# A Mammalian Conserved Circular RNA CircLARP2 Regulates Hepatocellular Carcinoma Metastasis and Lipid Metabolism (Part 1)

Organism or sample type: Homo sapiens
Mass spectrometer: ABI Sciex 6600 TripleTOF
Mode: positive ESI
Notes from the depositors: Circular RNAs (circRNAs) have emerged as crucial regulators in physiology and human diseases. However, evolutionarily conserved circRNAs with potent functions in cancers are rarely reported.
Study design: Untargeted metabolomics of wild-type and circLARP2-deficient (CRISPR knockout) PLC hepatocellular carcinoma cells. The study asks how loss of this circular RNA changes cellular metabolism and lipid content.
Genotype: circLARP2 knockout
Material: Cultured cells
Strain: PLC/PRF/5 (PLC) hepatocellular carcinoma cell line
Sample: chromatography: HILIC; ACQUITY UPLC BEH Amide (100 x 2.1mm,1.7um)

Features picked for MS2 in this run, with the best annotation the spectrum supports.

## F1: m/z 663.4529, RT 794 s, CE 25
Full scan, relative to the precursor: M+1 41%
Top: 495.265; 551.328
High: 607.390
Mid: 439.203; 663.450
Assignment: [M+H]+ of Tris(2,4-di-tert-butylphenyl)phosphate (C42H63O4P); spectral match. CC(C)(C)c1ccc(OP(=O)(Oc2ccc(C(C)(C)C)cc2C(C)(C)C)Oc2ccc(C(C)(C)C)cc2C(C)(C)C)c(C(C)(C)C)c1.
Peak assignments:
439.203 C26H32O4P+
495.265 C30H40O4P+
551.328 C34H48O4P+
607.390 C38H56O4P+ loss of C4H8
663.450 precursor

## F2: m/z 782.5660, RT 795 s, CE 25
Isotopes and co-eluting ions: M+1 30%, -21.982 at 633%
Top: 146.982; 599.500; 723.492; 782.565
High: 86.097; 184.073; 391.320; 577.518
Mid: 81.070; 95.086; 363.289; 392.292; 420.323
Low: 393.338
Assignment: Lipid PC 34:1 (C42H82NO8P, [M+Na]+); chains and positions are not fixed. Confidence 0.93.
Peak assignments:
81.070 C6H9+
86.097 C5H12N+
95.086 C7H11+
146.982 C2H5NaO4P+
363.289 C23H39O3+
391.320 C23H44NaO3+
577.518 C35H70NaO4+
599.500 C37H68NaO4+
723.492 C39H73NaO8P+ loss of C3H9N
782.565 precursor

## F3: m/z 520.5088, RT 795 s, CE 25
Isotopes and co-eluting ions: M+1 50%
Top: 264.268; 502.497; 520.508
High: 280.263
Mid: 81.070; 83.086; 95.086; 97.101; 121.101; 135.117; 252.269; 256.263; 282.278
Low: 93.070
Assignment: Head-group and chain ions give ceramide: Cer 18:1;O2/16:0, C34H67NO3, [M+H-H2O]+.
Peak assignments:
81.070 C6H9+
83.086 C6H11+
93.070 C7H9+
95.086 C7H11+
97.101 C7H13+
121.101 C9H13+
135.117 C10H15+
252.269 C17H34N+
256.263 C16H34NO+
264.268 C18H34N+
280.263 C18H34NO+
502.497 C34H64NO+ loss of H2O
520.508 precursor

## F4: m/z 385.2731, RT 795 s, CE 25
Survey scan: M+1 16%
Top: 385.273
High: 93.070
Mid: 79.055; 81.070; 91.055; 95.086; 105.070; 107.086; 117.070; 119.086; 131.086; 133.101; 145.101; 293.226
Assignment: Ion formula C25H37O3+; adduct and structure open. Possibly formed in the source. Confidence 1.00.
Peak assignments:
79.055 C6H7+
81.070 C6H9+
91.055 C7H7+
93.070 C7H9+
95.086 C7H11+
105.070 C8H9+
107.086 C8H11+
117.070 C9H9+
119.086 C9H11+
131.086 C10H11+
133.101 C10H13+
145.101 C11H13+
293.226 C22H29+ loss of C3H8O3
385.273 precursor

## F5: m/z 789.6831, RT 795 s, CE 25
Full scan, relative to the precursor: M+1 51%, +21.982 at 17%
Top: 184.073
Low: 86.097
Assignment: Ion C45H94N2O6P+, likely [M+H]+ of C45H93N2O6P; structure open. Confidence 0.97.
Peak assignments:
184.073 C5H15NO4P+

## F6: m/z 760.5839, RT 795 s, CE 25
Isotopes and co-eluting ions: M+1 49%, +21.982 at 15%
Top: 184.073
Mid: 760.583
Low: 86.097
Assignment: Ion C42H83NO8P+, likely [M+H]+ of C42H82NO8P; structure open. Confidence 0.94.
Peak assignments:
184.073 C5H15NO4P+
760.583 precursor

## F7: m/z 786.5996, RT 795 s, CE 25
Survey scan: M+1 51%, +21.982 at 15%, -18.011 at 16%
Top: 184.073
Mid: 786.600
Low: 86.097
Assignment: Ion formula C44H85NO8P+; adduct and structure open. Likely class: Glycerophospholipids. Confidence 1.00.
Peak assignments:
184.073 C5H15NO4P+
786.600 precursor

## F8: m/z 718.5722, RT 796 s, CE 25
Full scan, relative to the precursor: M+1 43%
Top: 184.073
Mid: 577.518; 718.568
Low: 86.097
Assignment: Ion C40H81NO7P+, likely [M+H]+ of C40H80NO7P; structure open. Confidence 0.96.
Peak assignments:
184.073 C5H15NO4P+
718.568 precursor

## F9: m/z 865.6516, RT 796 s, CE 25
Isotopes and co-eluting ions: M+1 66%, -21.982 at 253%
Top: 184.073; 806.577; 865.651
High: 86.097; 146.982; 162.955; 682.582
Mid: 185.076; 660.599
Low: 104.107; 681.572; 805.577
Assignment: No annotation.

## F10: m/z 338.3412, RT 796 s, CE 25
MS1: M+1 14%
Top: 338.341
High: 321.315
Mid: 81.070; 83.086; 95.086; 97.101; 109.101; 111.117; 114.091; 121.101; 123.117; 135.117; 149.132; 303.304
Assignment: Ion C22H44NO+, likely [M+H]+ of C22H43NO; structure open. Confidence 0.98.
Peak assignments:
81.070 C6H9+
83.086 C6H11+
95.086 C7H11+
97.101 C7H13+
109.101 C8H13+
111.117 C8H15+
114.091 C6H12NO+
121.101 C9H13+
123.117 C9H15+
135.117 C10H15+
149.132 C11H17+
303.304 C22H39+ loss of H2O + NH3
321.315 C22H41O+ loss of NH3
338.341 precursor

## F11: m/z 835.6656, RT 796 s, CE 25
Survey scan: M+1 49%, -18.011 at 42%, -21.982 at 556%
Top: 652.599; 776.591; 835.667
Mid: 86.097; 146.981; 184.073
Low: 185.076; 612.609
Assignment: Lipid SM 42:2;O2 (C47H93N2O6P, [M+Na]+); chains and positions are not fixed. Confidence 0.95.
Peak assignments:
86.097 C5H12N+
146.981 C2H5NaO4P+
652.599 C42H79NNaO2+
776.591 C44H84NNaO6P+ loss of C3H9N
835.667 precursor

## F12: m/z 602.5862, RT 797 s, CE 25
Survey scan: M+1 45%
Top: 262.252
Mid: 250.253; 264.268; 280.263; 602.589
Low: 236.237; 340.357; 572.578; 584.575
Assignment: Ion formula C40H76NO2+; adduct and structure open. Confidence 1.00.
Peak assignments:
250.253 C17H32N+
262.252 C18H32N+
264.268 C18H34N+
280.263 C18H34NO+
584.575 C40H74NO+ loss of H2O
602.589 precursor
